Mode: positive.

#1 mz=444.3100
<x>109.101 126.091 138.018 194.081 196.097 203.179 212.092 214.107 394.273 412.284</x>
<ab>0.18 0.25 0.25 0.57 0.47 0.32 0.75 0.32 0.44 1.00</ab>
The ion is C27H42NO4+. Confidence 0.95. RT 9.3 min.

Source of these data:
Organism or sample type: Alternaria
Mass spectrometer: Q Exactive
Method: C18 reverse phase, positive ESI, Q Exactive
Material: fungal culture extract
Extract: ethyl acetate
Time: 3 weeks
Title: Chemical and Genetic Fungal Diversity
